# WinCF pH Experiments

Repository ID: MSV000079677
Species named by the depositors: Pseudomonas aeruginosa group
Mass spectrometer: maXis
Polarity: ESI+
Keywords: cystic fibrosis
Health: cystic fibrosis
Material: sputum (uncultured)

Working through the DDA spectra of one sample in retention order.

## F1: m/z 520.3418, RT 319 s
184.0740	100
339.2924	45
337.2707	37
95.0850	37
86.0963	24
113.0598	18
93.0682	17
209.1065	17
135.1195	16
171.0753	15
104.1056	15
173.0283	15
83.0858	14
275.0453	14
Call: Level 3: LPC 18:2 | C26H50NO7P | [M+H]+. The chain is known only by its carbons and double bonds.
Annotated peaks: 339.2924 C24H37N+• | 113.0598 C6H9O2+ | 95.0850 C7H11+ | 86.0963 C5H12N+ | 83.0858 C6H11+

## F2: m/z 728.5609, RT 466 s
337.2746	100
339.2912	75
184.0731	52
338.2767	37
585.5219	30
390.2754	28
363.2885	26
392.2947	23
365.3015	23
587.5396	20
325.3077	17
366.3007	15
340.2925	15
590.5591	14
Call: Ion formula C41H79NO7P+; adduct and structure open. Class: Glycerophospholipids.
Annotated peaks: 587.5396 C39H71O3+ | 585.5219 C39H69O3+ | 392.2947 C27H38NO+ | 390.2754 C20H41NO4P+ | 366.3007 C22H40NO3+ | 363.2885 C23H39O3+ | 337.2746 C21H37O3+ | 325.3077 C21H41O2+

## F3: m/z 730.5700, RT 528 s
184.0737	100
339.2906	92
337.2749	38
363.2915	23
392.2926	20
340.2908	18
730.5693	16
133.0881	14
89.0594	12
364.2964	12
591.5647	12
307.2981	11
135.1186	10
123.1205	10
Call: Ion formula C41H81NO7P+; adduct and structure open. Class: Glycerophospholipids.
Annotated peaks: 730.5693 C41H81NO7P+ precursor | 364.2964 C19H43NO3P+ | 339.2906 C21H39O3+ | 337.2749 C21H37O3+ | 307.2981 C21H39O+

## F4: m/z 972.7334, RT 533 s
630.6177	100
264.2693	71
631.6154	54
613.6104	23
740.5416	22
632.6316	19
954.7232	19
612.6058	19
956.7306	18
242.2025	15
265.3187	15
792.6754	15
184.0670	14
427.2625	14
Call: Ion C54H102NO13+, likely [M+H]+ of C54H101NO13; structure open. Class: Sphingolipids.
Annotated peaks: 954.7232 C54H100NO12+ loss of H2O | 792.6754 C48H90NO7+ | 740.5416 C42H76O10+• | 632.6316 C42H82NO2+ | 630.6177 C42H80NO2+ | 613.6104 C39H81O4+ | 612.6058 C42H78NO+ | 427.2625 C30H35O2+ | 264.2693 C18H34N+ | 242.2025 C18H26+•

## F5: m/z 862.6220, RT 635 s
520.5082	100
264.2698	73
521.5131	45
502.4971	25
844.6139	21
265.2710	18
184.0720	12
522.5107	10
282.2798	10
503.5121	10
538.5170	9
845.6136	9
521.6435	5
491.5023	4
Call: C46H87NO13, [M+H]+: Hex2Cer 18:1;O2/16:0 or an isomer (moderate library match). Belongs to dihexosylceramide.
Annotated peaks: 844.6139 C46H86NO12+ loss of H2O | 538.5170 C34H68NO3+ | 520.5082 C34H66NO2+ | 502.4971 C34H64NO+ | 282.2798 C18H36NO+ | 264.2698 C18H34N+

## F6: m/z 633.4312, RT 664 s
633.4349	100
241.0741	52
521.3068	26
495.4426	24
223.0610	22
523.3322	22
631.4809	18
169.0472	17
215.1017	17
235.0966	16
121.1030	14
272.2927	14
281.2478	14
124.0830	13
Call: No annotation.

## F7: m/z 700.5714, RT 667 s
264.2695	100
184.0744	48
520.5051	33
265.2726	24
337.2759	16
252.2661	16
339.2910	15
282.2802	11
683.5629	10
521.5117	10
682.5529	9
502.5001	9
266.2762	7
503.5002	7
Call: Fragments are those of a hexosylceramide. Mass fits HexCer 18:1;O2/16:0, C40H77NO8, as [M+H]+. Double-bond positions are not determined.
Annotated peaks: 520.5051 C34H66NO2+ | 502.5001 C34H64NO+ | 337.2759 C24H35N+• | 282.2802 C18H36NO+ | 264.2695 C18H34N+

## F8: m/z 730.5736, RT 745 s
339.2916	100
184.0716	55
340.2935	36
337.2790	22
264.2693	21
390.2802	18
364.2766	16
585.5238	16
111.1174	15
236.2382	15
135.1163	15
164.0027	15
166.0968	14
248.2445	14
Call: Best ion formula, uncertain: C41H81NO7P+.
Annotated peaks: 585.5238 C39H69O3+ | 390.2802 C27H36NO+ | 339.2916 C24H37N+• | 264.2693 C18H34N+ | 236.2382 C16H30N+ | 135.1163 C10H15+ | 111.1174 C8H15+

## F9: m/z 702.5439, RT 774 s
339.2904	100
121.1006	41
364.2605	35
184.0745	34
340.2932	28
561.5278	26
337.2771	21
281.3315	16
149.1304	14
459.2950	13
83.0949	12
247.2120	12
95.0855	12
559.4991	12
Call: Ion formula C39H77NO7P+; adduct and structure open. Class: Glycerophospholipids.
Annotated peaks: 364.2605 C18H39NO4P+ | 339.2904 C21H39O3+ | 337.2771 C24H35N+• | 121.1006 C9H13+ | 95.0855 C7H11+
